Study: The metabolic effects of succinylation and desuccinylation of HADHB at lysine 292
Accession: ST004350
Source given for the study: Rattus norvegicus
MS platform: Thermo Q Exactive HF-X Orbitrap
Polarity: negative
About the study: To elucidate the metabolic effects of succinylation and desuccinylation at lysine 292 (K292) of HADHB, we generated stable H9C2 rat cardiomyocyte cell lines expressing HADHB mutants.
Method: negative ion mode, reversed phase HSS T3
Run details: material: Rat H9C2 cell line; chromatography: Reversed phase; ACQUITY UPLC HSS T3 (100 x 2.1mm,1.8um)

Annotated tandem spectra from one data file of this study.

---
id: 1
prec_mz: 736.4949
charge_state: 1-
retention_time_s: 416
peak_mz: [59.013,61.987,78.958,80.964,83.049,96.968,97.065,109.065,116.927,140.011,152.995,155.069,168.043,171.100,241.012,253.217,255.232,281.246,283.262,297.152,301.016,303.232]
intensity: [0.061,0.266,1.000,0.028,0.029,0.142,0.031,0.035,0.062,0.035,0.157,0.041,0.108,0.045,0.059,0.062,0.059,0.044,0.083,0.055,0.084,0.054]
annotation: ["C2H3O2-",null,"O3P-",null,null,"H2O4P-",null,null,null,null,null,"C8H11O3-","C4H11NO4P-",null,null,null,"C16H31O2-","C18H33O2-","C18H35O2-",null,null,"C20H31O2-"]
Assignment: The ion is C41H71NO8P-. Likely class: Glycerophospholipids. (p = 0.95)

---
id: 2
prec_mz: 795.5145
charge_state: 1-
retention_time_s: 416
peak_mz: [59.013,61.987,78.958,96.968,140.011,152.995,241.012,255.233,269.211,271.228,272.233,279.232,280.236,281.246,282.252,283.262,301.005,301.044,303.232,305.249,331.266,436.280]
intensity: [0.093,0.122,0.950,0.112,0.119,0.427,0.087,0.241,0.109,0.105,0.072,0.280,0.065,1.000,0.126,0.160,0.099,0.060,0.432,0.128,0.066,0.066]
annotation: ["C2H3O2-",null,"O3P-","H2O4P-","C6H4O4-•",null,null,null,"C16H29O3-",null,null,"C18H31O2-",null,"C18H33O2-",null,"C18H35O2-",null,null,null,null,null,null]
Assignment: Level 3: PG 18:1_20:4 | C44H77O10P | [M-H]-. Chain lengths come from the fragments; sn-positions and double-bond positions are open.

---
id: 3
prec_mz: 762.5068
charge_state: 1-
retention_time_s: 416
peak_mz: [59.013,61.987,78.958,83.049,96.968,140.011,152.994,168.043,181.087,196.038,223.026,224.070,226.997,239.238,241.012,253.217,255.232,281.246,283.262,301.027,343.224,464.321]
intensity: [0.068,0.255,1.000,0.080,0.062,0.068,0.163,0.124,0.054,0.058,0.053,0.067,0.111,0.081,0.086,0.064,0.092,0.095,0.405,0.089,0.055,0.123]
annotation: ["C2H3O2-",null,"O3P-","C5H7O-","H2O4P-","C2H7NO4P-",null,"C4H11NO4P-",null,null,null,"C14H10NO2-",null,null,null,null,"C16H31O2-","C18H33O2-","C18H35O2-",null,null,null]
Assignment: The ion is C43H73NO8P-. Likely class: Glycerophospholipids. (p = 0.99)

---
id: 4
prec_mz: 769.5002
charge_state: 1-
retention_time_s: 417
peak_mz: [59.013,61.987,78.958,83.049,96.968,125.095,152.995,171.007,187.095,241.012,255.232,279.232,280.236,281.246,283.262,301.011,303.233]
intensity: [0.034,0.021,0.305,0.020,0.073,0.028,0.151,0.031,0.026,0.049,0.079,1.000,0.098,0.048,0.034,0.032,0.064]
annotation: [null,null,"O3P-",null,"H2O4P-",null,null,null,null,null,"C16H31O2-","C18H31O2-",null,"C18H33O2-",null,null,null]
Assignment: Head-group and chain ions give phosphatidylglycerol (or its isomer BMP): PG 18:2_18:2, C42H75O10P, [M-H]-.

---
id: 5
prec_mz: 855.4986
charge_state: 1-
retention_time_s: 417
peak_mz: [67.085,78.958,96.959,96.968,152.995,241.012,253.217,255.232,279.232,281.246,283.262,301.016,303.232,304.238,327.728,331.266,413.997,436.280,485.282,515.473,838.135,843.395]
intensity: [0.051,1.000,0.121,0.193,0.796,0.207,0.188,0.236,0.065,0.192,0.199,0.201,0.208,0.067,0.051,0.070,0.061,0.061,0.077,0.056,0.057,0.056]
annotation: [null,"O3P-",null,"H2O4P-",null,null,null,"C16H31O2-","C18H31O2-","C18H33O2-","C18H35O2-","C4H14O13P-","C20H31O2-",null,null,null,null,null,null,null,null,null]
Assignment: Level 3: PI 16:1_20:4 | C45H77O13P | [M-H]-.

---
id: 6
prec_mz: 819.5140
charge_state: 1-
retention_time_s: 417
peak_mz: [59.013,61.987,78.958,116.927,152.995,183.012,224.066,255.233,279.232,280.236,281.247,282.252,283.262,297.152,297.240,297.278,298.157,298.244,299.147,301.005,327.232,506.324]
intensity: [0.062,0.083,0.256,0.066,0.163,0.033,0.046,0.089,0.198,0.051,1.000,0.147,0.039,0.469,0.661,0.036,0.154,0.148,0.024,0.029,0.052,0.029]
annotation: ["C2H3O2-",null,"O3P-",null,null,null,null,null,"C18H31O2-",null,"C18H33O2-",null,null,null,"C18H33O3-",null,null,null,null,null,"C22H31O2-",null]
Assignment: Lipid: PG 18:1_22:6 (C46H77O10P, [M-H]-). Double-bond positions are not determined.

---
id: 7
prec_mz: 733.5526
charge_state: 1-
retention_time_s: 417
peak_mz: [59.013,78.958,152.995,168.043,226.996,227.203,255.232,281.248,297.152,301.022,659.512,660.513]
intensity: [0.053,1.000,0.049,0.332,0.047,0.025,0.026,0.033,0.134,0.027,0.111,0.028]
annotation: ["C2H3O2-","O3P-",null,"C4H11NO4P-",null,null,null,null,null,null,null,null]
Assignment: [M+CH3COO]- of SM 32:1;O2, C37H75N2O6P. (p = 0.94)

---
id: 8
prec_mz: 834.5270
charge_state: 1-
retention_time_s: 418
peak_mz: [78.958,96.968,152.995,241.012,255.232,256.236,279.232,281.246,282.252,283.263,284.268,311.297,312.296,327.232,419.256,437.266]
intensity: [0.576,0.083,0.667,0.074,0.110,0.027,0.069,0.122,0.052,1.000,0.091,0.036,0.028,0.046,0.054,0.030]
annotation: ["O3P-","H2O4P-",null,null,"C16H31O2-",null,"C18H31O2-","C18H33O2-",null,"C18H35O2-",null,null,null,"C22H31O2-",null,null]
Assignment: Ion C46H77NO10P-, likely [M-H]- of C46H78NO10P; structure open. Likely class: Glycerophospholipids. (p = 0.96)

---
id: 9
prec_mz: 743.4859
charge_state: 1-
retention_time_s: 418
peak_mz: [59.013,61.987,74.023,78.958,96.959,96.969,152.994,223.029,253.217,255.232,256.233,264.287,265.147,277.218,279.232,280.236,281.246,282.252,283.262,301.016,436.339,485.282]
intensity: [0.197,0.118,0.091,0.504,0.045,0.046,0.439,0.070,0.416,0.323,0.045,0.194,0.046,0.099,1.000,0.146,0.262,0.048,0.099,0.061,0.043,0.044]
annotation: ["C2H3O2-",null,null,"O3P-",null,"H2O4P-",null,null,null,"C16H31O2-",null,null,null,null,"C18H31O2-",null,"C18H33O2-",null,"C18H35O2-",null,null,null]
Assignment: Lipid: PG 16:1_18:2 (C40H73O10P, [M-H]-). Double-bond positions are not determined.

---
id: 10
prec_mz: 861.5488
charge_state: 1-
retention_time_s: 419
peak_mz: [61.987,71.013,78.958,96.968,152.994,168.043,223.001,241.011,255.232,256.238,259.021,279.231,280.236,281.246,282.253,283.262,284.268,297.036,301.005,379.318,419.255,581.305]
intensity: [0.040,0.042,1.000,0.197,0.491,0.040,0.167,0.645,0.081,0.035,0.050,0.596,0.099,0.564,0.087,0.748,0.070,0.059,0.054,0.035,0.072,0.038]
annotation: [null,"C3H3O2-","O3P-","H2O4P-",null,null,"C6H8O7P-","C6H10O8P-","C16H31O2-",null,"C6H12O9P-","C18H31O2-",null,"C18H33O2-",null,"C18H35O2-",null,"C9H14O9P-",null,null,null,null]
Assignment: [M-H]- of PI 36:2, C45H83O13P (rule-based lipid annotation).

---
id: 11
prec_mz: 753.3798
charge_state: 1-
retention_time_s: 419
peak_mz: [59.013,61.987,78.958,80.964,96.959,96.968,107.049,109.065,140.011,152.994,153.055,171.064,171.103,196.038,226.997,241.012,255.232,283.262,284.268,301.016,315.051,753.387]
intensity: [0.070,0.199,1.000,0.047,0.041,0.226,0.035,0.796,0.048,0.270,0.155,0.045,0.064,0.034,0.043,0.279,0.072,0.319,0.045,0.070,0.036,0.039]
annotation: ["C2H3O2-",null,"O3P-",null,null,"H2O4P-",null,"C7H9O-",null,null,"C8H9O3-","C8H11O4-",null,null,null,null,"C16H31O2-","C18H35O2-",null,"C4H14O13P-",null,null]
Assignment: The ion is C35H62O15P-. Likely class: Glycerophospholipids. (p = 0.96)

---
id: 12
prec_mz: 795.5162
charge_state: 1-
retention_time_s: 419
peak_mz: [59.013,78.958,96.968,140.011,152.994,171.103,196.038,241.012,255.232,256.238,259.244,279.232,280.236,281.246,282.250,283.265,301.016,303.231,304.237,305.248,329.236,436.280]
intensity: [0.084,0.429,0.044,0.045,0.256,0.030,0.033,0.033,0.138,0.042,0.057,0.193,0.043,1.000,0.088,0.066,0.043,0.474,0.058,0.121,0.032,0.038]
annotation: ["C2H3O2-","O3P-","H2O4P-",null,null,null,null,null,null,null,null,"C18H31O2-",null,"C18H33O2-",null,null,null,"C20H31O2-",null,null,null,null]
Assignment: Lipid: PG 18:1_20:4 (C44H77O10P, [M-H]-).

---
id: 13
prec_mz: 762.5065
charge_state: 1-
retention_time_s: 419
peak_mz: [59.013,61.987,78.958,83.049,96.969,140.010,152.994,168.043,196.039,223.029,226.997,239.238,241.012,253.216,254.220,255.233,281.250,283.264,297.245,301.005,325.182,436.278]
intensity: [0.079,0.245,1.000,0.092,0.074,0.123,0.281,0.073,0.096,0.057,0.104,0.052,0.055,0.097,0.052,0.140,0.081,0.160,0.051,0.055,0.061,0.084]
annotation: ["C2H3O2-",null,"O3P-","C5H7O-","H2O4P-","C2H7NO4P-",null,"C4H11NO4P-",null,null,null,null,null,"C16H29O2-",null,null,null,null,null,null,null,null]
Assignment: The ion is C43H73NO8P-. Likely class: Glycerophospholipids. (p = 0.99)

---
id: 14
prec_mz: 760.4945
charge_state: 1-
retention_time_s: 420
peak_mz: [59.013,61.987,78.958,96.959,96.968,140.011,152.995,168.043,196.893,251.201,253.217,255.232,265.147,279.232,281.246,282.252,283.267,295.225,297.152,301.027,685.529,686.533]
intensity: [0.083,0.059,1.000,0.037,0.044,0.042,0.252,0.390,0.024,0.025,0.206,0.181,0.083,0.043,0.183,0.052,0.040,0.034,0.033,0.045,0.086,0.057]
annotation: ["C2H3O2-",null,"O3P-",null,"H2O4P-","C2H7NO4P-",null,"C4H11NO4P-",null,null,null,"C16H31O2-",null,"C18H31O2-","C18H33O2-",null,null,null,null,null,null,null]
Assignment: phosphatidylethanolamine; PE 38:7; C43H72NO8P; [M-H]-. Only the total of carbons and double bonds is known.

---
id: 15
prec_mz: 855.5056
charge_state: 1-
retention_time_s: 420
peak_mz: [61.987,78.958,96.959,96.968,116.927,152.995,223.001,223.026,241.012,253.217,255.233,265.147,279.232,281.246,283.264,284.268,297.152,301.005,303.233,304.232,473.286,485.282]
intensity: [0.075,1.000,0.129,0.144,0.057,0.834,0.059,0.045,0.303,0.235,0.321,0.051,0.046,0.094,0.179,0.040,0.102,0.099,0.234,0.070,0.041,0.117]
annotation: [null,"O3P-",null,"H2O4P-",null,null,null,null,null,null,null,null,"C18H31O2-","C18H33O2-",null,null,null,null,null,null,null,null]
Assignment: phosphatidylinositol; PI 16:1_20:4; C45H77O13P; [M-H]-. Double-bond positions are not determined.

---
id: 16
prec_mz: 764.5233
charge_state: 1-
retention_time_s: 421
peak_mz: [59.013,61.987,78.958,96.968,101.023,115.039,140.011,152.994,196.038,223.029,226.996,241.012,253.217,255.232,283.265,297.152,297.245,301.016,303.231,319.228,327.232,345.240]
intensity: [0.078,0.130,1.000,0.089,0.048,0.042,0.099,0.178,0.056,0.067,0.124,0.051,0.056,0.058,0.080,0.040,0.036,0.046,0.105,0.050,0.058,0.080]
annotation: ["C2H3O2-",null,"O3P-","H2O4P-","C4H5O3-","C5H7O3-","C2H7NO4P-",null,null,null,null,null,null,"C16H31O2-",null,null,null,null,"C20H31O2-",null,"C22H31O2-","C22H33O3-"]
Assignment: The ion is C43H75NO8P-. Likely class: Glycerophospholipids. (p = 0.91)

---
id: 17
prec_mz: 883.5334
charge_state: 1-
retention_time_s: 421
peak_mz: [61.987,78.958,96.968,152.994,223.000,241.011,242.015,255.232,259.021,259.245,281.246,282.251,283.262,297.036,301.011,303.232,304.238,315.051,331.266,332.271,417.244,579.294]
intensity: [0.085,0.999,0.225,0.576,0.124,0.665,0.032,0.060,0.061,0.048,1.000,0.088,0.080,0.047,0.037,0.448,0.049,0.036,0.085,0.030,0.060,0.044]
annotation: [null,"O3P-","H2O4P-",null,"C6H8O7P-","C6H10O8P-",null,"C16H31O2-","C6H12O9P-",null,"C18H33O2-",null,"C18H35O2-","C9H14O9P-",null,"C20H31O2-",null,null,null,null,null,null]
Assignment: phosphatidylinositol; PI 18:1_20:4; C47H81O13P; [M-H]-. Chain lengths come from the fragments; sn-positions and double-bond positions are open.

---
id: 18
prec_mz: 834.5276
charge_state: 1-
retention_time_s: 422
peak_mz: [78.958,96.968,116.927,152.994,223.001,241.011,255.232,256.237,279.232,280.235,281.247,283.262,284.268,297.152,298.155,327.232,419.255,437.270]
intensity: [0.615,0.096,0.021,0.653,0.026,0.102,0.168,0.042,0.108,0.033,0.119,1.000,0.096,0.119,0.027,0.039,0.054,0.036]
annotation: ["O3P-","H2O4P-",null,null,null,null,"C16H31O2-",null,"C18H31O2-",null,"C18H33O2-","C18H35O2-",null,null,null,null,null,null]
Assignment: Ion C46H77NO10P-, likely [M-H]- of C46H78NO10P; structure open. Likely class: Glycerophospholipids. (p = 0.95)

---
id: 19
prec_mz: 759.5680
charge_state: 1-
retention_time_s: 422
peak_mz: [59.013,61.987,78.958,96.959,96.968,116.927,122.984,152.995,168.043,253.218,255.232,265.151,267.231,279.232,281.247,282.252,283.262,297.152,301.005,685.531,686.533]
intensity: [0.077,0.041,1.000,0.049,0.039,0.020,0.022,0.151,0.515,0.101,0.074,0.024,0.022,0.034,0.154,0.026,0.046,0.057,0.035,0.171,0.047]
annotation: ["C2H3O2-",null,"O3P-",null,null,null,null,null,"C4H11NO4P-",null,"C16H31O2-",null,null,null,"C18H33O2-",null,"C18H35O2-",null,null,null,null]
Assignment: Ion C41H80N2O8P-, likely [M+CH3COO]- of C39H77N2O6P; structure open. Likely class: Sphingolipids. (p = 0.94)

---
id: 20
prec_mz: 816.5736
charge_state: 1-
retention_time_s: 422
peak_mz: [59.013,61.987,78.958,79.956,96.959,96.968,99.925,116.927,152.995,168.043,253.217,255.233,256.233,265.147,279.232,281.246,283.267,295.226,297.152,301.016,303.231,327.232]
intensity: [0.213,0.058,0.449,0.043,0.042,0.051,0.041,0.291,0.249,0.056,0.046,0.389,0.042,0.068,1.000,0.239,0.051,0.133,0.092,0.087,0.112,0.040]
annotation: ["C2H3O2-",null,"O3P-",null,null,"H2O4P-",null,null,null,"C4H11NO4P-",null,null,null,null,"C18H31O2-","C18H33O2-",null,"C18H31O3-",null,null,"C20H31O2-",null]
Assignment: The ion is C44H83NO10P-. Likely class: Glycerophospholipids. (p = 0.98)

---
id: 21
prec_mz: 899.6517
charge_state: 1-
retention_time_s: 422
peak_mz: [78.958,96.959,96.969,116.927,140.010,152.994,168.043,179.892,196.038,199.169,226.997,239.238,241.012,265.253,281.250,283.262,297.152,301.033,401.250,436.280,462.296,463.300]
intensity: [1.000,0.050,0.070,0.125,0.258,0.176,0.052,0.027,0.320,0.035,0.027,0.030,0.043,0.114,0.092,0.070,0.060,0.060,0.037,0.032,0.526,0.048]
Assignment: Unknown.

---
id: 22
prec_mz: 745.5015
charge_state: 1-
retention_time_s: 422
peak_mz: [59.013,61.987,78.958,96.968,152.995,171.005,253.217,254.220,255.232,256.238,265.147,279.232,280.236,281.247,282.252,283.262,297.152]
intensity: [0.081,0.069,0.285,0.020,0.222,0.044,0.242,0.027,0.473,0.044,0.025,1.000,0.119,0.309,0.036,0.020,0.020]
annotation: ["C2H3O2-",null,"O3P-",null,null,"C3H8O6P-",null,null,"C16H31O2-",null,null,"C18H31O2-",null,"C18H33O2-",null,null,null]
Assignment: Lipid: PG 34:2 (C40H75O10P, [M-H]-).

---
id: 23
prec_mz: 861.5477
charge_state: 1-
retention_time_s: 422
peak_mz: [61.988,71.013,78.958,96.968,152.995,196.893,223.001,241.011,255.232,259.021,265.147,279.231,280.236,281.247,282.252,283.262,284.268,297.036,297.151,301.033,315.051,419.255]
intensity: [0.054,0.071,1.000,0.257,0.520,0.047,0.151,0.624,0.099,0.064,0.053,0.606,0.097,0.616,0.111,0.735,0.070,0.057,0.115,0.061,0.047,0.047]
annotation: [null,"C3H3O2-","O3P-","H2O4P-",null,null,null,null,"C16H31O2-","C6H12O9P-",null,"C18H31O2-",null,"C18H33O2-",null,"C18H35O2-",null,"C9H14O9P-",null,"C15H9O7-",null,null]
Assignment: Fragments are those of a phosphatidylinositol. Mass fits PI 36:2, C45H83O13P, as [M-H]-. Only the total of carbons and double bonds is known.

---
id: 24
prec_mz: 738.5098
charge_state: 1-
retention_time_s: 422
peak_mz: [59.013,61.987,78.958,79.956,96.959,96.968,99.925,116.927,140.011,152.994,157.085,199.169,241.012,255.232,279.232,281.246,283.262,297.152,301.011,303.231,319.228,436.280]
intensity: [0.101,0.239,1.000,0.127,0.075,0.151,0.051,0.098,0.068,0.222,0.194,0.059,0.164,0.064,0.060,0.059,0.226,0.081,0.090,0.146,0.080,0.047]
annotation: ["C2H3O2-",null,"O3P-",null,null,null,null,null,"C2H7NO4P-",null,null,"C12H23O2-",null,"C16H31O2-","C18H31O2-","C18H33O2-","C18H35O2-",null,null,"C20H31O2-",null,"C21H43NO6P-"]
Assignment: The ion is C41H73NO8P-. Likely class: Glycerophospholipids. (p = 0.91)

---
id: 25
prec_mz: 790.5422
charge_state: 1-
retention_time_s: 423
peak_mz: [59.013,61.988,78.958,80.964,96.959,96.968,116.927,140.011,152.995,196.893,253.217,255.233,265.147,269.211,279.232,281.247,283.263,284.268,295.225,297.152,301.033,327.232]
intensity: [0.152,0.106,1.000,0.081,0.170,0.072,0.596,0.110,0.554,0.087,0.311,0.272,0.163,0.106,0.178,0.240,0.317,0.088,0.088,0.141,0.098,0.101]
annotation: ["C2H3O2-",null,"O3P-",null,null,"H2O4P-",null,"C2H7NO4P-",null,null,null,null,null,"C16H29O3-","C18H31O2-","C18H33O2-","C18H35O2-",null,"C18H31O3-",null,null,"C22H31O2-"]
Assignment: [M-H]- of PE 18:0_22:6, C45H78NO8P (rule-based lipid annotation). Double-bond positions are not determined.
